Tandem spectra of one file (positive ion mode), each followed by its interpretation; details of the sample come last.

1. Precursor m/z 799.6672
(184.0732 | 0.32) C5H15NO4P+, (773.6481 | 0.22) C44H90N2O6P+ (C2H2 lost), (781.6534 | 0.01), (788.6086 | 0.02),
(797.0988 | 0.01), (799.6629 | 1.00) C46H92N2O6P+ precursor
ID: SM 41:2;O2, C46H91N2O6P, [M+H]+; sphingomyelin by its class-specific fragments. Sum composition; the individual chains are not resolved. Retention 462 s.

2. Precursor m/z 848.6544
(184.0726 | 0.29) C5H15NO4P+, (761.5820 | 0.01), (773.6436 | 0.07), (781.6590 | 0.01),
(788.6135 | 0.02), (789.6163 | 0.02) C48H86O6P+ (C2H5NO lost), (790.6181 | 0.15) C48H87O6P+•, (799.6638 | 0.44),
(810.5905 | 0.02), (831.5906 | 0.01), (831.6909 | 0.24), (845.9509 | 0.01),
(848.6496 | 1.00) C50H91NO7P+ precursor
ID: ether phosphatidylcholine; PC O-42:6; C50H90NO7P; [M+H]+. Retention 462 s.

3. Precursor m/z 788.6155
(184.0726 | 0.33) C5H15NO4P+, (185.0751 | 0.01), (760.5793 | 0.02) C42H83NO8P+ (C2H4 lost), (782.5643 | 0.03),
(786.0828 | 0.02), (788.6119 | 1.00) C44H87NO8P+ precursor
ID: [M+H]+ of PC 36:1, C44H86NO8P (rule-based lipid annotation). Retention 471 s.

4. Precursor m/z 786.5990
(184.0728 | 0.25) C5H15NO4P+, (264.2668 | 0.04) C18H34N+, (361.2713 | 0.01) C23H37O3+, (420.3220 | 0.01),
(586.5902 | 0.02) C40H76NO+, (604.5991 | 0.07) C40H78NO2+ (C4H7O6P lost), (606.6019 | 0.01), (607.5615 | 0.02),
(622.6115 | 0.01), (638.6063 | 0.02) C40H80NO4+ (C4H5O4P lost), (639.5660 | 0.01), (725.5052 | 0.01),
(748.6100 | 0.05), (766.6518 | 0.13), (768.6602 | 0.02), (780.5787 | 0.09),
(784.0864 | 0.01), (784.5805 | 0.21), (784.6558 | 0.05), (786.5983 | 1.00) C44H85NO8P+ precursor
ID: PC 36:2, C44H84NO8P, [M+H]+; phosphatidylcholine by its class-specific fragments. Retention 476 s.

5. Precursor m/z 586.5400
(239.2350 | 0.02), (285.2412 | 0.03), (313.2736 | 0.52) C19H37O3+, (341.3042 | 0.03),
(551.5011 | 1.00) C35H67O4+ (H2O + NH3 lost), (569.5115 | 0.02), (586.5386 | 0.16) C35H72NO5+ precursor
ID: Head-group and chain ions give diacylglycerol: DG 16:0_16:0, C35H68O5, [M+NH4]+. Retention 478 s.

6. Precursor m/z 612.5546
(311.2570 | 0.02), (313.2733 | 0.42) C19H37O3+, (339.2891 | 0.41) C21H39O3+, (341.3037 | 0.02),
(577.5173 | 1.00) C37H69O4+ (H2O + NH3 lost), (595.5246 | 0.06), (612.5533 | 0.32) C37H74NO5+ precursor
ID: Head-group and chain ions give diacylglycerol: DG 16:0_18:1, C37H70O5, [M+NH4]+. Chain lengths come from the fragments; sn-positions and double-bond positions are open. Retention 482 s.

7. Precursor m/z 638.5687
(262.2521 | 0.04) C18H32N+, (265.2516 | 0.01), (337.2726 | 0.04) C21H37O3+, (339.2888 | 0.31) C21H39O3+,
(341.3038 | 0.05) C21H41O3+, (584.5732 | 0.01), (602.5848 | 0.13), (603.5332 | 1.00) C39H71O4+ (H2O + NH3 lost),
(620.5964 | 0.03), (621.5416 | 0.03), (638.5705 | 0.24) C39H76NO5+ precursor
ID: DG 18:1_18:1, C39H72O5, [M+NH4]+; diacylglycerol by its class-specific fragments. Double-bond positions are not determined. Retention 488 s.

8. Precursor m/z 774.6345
(184.0728 | 0.30) C5H15NO4P+, (185.0759 | 0.01), (239.0942 | 0.01), (337.2734 | 0.01),
(339.2887 | 0.04) C21H39O3+, (341.3056 | 0.01), (355.0691 | 0.01), (359.0261 | 0.02),
(429.0858 | 0.03), (602.5856 | 0.01), (603.5331 | 0.28), (633.5770 | 0.01),
(638.5700 | 0.06), (684.2009 | 0.12), (772.1448 | 0.01), (774.6370 | 1.00) C44H89NO7P+ precursor
ID: Level 3: PC O-36:1 | C44H88NO7P | [M+H]+. Retention 489 s.

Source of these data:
Organism or sample type: Homo sapiens
Study design: Human plasma lipidomics after dietary interventions: a saturated versus monounsaturated fat diet for 4 weeks, or overfeeding for 2 weeks. Runs are mostly individual plasma samples plus reference pooled samples.
Material: plasma
Project: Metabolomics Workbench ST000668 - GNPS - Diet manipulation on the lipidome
